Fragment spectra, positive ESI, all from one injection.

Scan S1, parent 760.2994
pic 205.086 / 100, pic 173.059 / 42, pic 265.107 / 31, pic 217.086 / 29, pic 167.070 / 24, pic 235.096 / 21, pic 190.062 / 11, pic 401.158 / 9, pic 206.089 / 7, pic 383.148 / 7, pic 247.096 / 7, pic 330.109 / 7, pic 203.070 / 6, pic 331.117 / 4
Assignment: Fragment formulas: 265.107 C14H17O5+, 235.096 C13H15O4+, 217.086 C13H13O3+, 205.086 C12H13O3+, 173.059 C11H9O2+, 167.070 C9H11O3+. Putatively Eleutheroside E (C34H46O18, [M+NH4]+): COc1cc(C2OCC3C(c4cc(OC)c(OC5OC(CO)C(O)C(O)C5O)c(OC)c4)OCC23)cc(OC)c1OC1OC(CO)C(O)C(O)C1O Stereochemistry is not determined. Compound class: Lignans, neolignans and related compounds / Lignan glycosides. RT = 3.1 min

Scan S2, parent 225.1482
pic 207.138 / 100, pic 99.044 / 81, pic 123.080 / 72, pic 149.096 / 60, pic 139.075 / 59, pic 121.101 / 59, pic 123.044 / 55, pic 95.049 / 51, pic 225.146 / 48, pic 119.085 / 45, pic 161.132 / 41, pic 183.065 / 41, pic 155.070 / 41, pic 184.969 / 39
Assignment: The ion is C13H21O3+. Confidence 1.00. RT = 2.7 min

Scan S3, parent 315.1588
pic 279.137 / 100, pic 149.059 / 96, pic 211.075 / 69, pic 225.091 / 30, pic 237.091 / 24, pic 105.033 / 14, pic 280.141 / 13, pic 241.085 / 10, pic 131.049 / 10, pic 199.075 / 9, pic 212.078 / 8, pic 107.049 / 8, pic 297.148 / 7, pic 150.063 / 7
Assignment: The ion is C19H23O4+. Confidence 1.00. RT = 3.0 min

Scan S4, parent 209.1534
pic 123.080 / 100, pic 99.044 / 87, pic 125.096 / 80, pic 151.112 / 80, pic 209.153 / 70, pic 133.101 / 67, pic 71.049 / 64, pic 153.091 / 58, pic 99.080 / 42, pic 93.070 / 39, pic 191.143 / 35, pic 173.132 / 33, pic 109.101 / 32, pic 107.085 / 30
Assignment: The ion is C13H21O2+. Confidence 1.00. RT = 2.9 min

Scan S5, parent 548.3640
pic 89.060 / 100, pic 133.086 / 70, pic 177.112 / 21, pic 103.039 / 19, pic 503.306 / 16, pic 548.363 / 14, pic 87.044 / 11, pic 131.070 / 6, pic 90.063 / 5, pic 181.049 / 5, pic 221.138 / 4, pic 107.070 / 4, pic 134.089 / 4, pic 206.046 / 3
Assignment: C24H54NO12+; most likely C24H50O12 as [M+NH4]+. No structure assigned. Class: Organooxygen compounds. Confidence 0.94. RT = 3.1 min

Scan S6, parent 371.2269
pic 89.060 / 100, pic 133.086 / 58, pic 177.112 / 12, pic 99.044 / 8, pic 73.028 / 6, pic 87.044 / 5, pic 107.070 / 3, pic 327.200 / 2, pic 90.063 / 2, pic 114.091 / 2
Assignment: Octaethylene glycol, OCCOCCOCCOCCOCCOCCOCCOCCO; C16H34O9, [M+H]+. No standard was run. Class: Organooxygen compounds. Confidence 0.91. RT = 2.7 min.
Candidates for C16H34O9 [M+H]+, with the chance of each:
- Octaethylene glycol, OCCOCCOCCOCCOCCOCCOCCOCCO 0.91
- not listed 0.09

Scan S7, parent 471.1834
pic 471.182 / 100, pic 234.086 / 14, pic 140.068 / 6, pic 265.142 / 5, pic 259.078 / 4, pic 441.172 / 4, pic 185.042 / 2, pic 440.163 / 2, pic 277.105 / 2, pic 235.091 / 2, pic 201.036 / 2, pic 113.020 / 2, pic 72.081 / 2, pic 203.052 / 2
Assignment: C20H32NaO11+; most likely C20H32O11 as [M+Na]+. No structure assigned. Confidence 0.98. RT = 2.7 min.
Candidates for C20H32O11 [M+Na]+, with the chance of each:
- COc1cc(OC(CO)COC2OC(CO)C(O)C(O)C2O)c(OC)cc1CCCO 0.16
- COc1cc(CCCO)cc(OC)c1OC(CO)COC1OC(CO)C(O)C(O)C1O (in silico) 0.11
- not listed 0.73

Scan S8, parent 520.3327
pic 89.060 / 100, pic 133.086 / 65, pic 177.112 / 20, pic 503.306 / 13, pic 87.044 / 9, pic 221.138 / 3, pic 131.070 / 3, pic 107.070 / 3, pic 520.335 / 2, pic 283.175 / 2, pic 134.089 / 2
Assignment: Neutral losses: H3N (ammonia) to 503.306. undecaethylene glycol, C22H46O12, [M+NH4]+, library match (level 2). SMILES OCCOCCOCCOCCOCCOCCOCCOCCOCCOCCOCCO. Belongs to Organooxygen compounds. RT = 3.0 min

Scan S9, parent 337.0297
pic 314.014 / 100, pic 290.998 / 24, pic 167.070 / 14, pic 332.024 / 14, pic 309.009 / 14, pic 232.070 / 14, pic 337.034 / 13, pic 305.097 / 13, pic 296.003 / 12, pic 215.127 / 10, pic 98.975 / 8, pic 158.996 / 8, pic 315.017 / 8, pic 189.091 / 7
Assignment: Unassigned. RT = 3.1 min

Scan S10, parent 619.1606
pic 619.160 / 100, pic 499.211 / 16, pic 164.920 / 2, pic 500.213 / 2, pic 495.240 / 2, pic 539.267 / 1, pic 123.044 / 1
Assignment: No annotation. RT = 2.9 min

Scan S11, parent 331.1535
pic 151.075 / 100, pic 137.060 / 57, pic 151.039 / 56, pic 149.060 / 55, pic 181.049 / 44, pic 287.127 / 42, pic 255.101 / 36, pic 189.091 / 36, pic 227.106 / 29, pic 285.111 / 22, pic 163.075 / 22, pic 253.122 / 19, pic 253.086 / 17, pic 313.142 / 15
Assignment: The ion is C19H23O5+. Confidence 1.00. RT = 3.2 min

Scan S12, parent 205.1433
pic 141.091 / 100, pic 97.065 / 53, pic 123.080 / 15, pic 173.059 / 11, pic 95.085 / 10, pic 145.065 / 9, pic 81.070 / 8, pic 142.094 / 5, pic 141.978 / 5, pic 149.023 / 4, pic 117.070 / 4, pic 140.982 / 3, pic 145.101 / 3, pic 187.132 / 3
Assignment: C10H21O4+; most likely C10H20O4 as [M+H]+. No structure assigned. Confidence 0.96. RT = 3.0 min

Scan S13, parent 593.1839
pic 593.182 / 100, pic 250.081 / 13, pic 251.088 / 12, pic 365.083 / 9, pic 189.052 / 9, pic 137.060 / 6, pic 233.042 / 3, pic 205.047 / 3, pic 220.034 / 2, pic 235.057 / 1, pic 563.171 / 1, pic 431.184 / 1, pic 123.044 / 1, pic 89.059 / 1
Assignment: C26H34NaO14+; most likely C26H34O14 as [M+Na]+. No structure assigned. Confidence 0.99. RT = 2.9 min.
Candidates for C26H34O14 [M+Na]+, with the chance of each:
- COc1cc(C(=O)OCC2OC(Oc3c(OC)cc(CC(O)CO)cc3OC)C(O)C(O)C2O)cc(OC)c1O (in silico) 0.16
- not listed 0.84

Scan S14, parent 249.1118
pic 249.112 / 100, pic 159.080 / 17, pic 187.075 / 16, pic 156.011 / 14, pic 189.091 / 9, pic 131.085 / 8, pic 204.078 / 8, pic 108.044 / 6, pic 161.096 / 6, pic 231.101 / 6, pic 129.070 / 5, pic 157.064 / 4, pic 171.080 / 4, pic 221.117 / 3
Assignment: Peaks explained: 189.091 C12H13O2+, 187.075 C12H11O2+, 159.080 C11H11O+, 131.085 C10H11+. The ion is C14H17O4+. Confidence 1.00. RT = 2.9 min

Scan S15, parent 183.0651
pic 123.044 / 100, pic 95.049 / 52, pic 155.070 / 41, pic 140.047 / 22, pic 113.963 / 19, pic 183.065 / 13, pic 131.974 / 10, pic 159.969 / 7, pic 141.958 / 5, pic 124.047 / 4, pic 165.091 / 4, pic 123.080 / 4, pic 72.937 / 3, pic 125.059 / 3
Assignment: Assigned ions: 123.044 C7H7O2+, 95.049 C6H7O+. Level 2: Syringaldehyde | C9H10O4 | [M+H]+ | COc1cc(C=O)cc(OC)c1O. Belongs to Phenols. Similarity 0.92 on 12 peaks. RT = 2.7 min

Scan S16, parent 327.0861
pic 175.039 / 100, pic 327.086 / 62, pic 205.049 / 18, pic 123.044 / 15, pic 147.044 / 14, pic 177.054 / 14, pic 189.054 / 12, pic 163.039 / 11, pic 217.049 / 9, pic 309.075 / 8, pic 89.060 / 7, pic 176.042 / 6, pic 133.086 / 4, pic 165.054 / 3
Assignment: The ion is C18H15O6+. Class: Flavonoids. Confidence 1.00. RT = 2.8 min

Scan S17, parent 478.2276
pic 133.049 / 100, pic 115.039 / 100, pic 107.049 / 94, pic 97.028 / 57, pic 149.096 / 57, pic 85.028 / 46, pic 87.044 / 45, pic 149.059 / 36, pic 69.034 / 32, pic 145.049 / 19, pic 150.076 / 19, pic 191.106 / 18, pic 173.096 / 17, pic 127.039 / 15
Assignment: Characteristic ions: 107.049 hydroxybenzyl. [M+NH4]+ of C21H32O11; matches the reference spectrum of C1(O)C(OC(C)CCc2ccc(O)cc2)OC(COC2OCC(O)(CO)C2O)C(O)C1O. Regioisomers cannot be ruled out by MS2. Class: Lipids and lipid-like molecules / Fatty Acyls. RT = 2.7 min

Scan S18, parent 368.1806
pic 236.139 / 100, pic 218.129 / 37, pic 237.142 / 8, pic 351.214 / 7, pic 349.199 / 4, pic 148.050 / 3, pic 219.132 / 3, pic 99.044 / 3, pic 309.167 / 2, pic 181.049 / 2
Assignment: C17H26N3O6+; most likely C17H25N3O6 as [M+H]+. No structure assigned. Class: Pyrimidine nucleosides. Confidence 0.93. RT = 3.2 min.
Candidates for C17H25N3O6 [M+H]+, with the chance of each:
- CCCCCC(O)c1cnc2ccn(C3OC(CO)C(O)C3O)c(=O)n12 (in silico) 0.15
- not listed 0.85

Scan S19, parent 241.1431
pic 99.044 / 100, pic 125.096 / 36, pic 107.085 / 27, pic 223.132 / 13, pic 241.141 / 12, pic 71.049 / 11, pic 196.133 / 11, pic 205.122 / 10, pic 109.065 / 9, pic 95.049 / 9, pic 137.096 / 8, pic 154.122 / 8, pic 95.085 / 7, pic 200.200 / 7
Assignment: C13H21O4+; most likely C13H20O4 as [M+H]+. No structure assigned. Confidence 0.83. RT = 3.0 min

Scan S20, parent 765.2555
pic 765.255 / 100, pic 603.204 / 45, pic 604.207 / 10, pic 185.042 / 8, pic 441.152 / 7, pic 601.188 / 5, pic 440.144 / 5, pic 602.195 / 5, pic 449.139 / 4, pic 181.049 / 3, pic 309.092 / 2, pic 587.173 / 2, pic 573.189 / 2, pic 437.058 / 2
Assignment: [M+Na]+, C34H46O18, COc1cc(C2OCC3C(c4cc(OC)c(OC5OC(CO)C(O)C(O)C5O)c(OC)c4)OCC23)cc(OC)c1OC1OC(CO)C(O)C(O)C1O, Eleutheroside E [level 2] Isomers are not excluded. Compound class: Lignans, neolignans and related compounds / Lignan glycosides. RT = 3.0 min

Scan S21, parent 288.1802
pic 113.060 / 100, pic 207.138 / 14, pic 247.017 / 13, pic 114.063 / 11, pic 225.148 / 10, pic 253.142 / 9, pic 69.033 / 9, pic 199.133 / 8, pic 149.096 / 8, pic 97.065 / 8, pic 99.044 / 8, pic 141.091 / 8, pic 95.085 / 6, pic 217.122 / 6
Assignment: Fragment formulas: 207.138 C13H19O2+, 113.060 C6H9O2+. C14H26NO5+; most likely C14H22O5 as [M+NH4]+. No structure assigned. Confidence 0.98. RT = 3.1 min

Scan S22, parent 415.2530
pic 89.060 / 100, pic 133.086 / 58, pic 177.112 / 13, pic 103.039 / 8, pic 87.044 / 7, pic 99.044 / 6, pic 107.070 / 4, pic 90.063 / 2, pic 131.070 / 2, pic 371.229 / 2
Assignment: [M+H]+ of C18H38O10. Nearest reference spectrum Nonaethylene glycol, OCCOCCOCCOCCOCCOCCOCCOCCOCCO; the fit is partial, so an isomer is as likely. Compound class: Organic oxygen compounds > Organooxygen compounds. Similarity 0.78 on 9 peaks. RT = 2.8 min

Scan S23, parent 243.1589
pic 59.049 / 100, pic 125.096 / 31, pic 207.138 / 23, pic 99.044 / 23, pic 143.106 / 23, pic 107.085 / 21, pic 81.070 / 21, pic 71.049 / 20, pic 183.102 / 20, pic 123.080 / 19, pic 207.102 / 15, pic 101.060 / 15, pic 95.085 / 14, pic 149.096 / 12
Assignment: The ion is C13H23O4+. Confidence 0.96. RT = 3.2 min

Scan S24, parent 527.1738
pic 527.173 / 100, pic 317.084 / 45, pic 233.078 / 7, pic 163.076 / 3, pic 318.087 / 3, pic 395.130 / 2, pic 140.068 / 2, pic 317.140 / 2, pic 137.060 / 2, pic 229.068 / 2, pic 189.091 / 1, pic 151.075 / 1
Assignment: Fragments: 317.084 C11H18NaO9+, 233.078 C11H14NaO4+, 163.076 C10H11O2+. C22H32NaO13+; most likely C22H32O13 as [M+Na]+. No structure assigned. Confidence 0.99. RT = 2.9 min.
Candidates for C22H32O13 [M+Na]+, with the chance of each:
- COc1cc(C=CCO)cc(OC)c1OC1OC(COC2OCC(O)(CO)C2O)C(O)C(O)C1O 0.18
- not listed 0.82

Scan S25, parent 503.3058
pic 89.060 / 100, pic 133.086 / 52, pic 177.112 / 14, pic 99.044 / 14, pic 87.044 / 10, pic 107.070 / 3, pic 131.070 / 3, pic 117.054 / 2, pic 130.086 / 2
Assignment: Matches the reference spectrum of undecaethylene glycol. Formula C22H46O12, ion [M+H]+, structure OCCOCCOCCOCCOCCOCCOCCOCCOCCOCCOCCO. Class: Organooxygen compounds. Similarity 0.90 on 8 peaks. RT = 3.1 min

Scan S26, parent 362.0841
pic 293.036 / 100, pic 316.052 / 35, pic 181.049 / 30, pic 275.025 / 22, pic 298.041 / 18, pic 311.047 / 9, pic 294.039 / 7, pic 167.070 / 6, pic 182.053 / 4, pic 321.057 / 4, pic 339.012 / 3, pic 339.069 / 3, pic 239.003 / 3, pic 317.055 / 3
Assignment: Unassigned. RT = 3.0 min

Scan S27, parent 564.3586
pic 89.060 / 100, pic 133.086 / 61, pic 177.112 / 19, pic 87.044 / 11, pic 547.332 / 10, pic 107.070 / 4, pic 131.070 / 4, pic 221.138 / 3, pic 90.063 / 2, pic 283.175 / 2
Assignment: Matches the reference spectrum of dodecaethylene glycol. Formula C24H50O13, ion [M+NH4]+, structure OCCOCCOCCOCCOCCOCCOCCOCCOCCOCCOCCOCCO. Compound class: Organic oxygen compounds > Organooxygen compounds. RT = 3.2 min

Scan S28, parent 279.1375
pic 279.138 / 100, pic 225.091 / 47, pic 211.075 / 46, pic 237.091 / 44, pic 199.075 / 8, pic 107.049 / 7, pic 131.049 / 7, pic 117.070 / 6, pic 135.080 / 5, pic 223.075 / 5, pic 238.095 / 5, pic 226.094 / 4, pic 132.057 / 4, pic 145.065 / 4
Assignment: The ion is C19H19O2+. Confidence 0.99. RT = 3.0 min

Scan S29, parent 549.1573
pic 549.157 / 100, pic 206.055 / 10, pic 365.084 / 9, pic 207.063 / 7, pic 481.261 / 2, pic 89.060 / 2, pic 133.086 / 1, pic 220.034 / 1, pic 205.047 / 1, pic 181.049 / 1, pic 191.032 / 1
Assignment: C24H30NaO13+; most likely C24H30O13 as [M+Na]+. No structure assigned. Class: Tannins. Confidence 0.97. RT = 3.0 min.
Candidates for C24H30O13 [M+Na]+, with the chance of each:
- COc1cc(C(=O)OCC2OC(Oc3c(OC)cc(CO)cc3OC)C(O)C(O)C2O)cc(OC)c1O (in silico) 0.20
- not listed 0.80

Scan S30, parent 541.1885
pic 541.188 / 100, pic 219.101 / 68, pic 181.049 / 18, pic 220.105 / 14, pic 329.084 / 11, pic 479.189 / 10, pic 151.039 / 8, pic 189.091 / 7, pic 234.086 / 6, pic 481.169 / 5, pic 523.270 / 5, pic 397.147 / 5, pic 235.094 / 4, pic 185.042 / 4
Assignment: Peaks explained: 219.101 C13H15O3+, 181.049 C9H9O4+. C23H34NaO13+; most likely C23H34O13 as [M+Na]+. No structure assigned. Confidence 0.98. RT = 3.1 min

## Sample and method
Source given for the study: built environment
Mass spectrometer: Q Exactive
Extract: 50% ethanol
Material: vinyl surface swab
Method: C18 positive ESI Q Exactive Plus
Setting: office building
Surface location: floor_addIfOfficeOrLab
Study: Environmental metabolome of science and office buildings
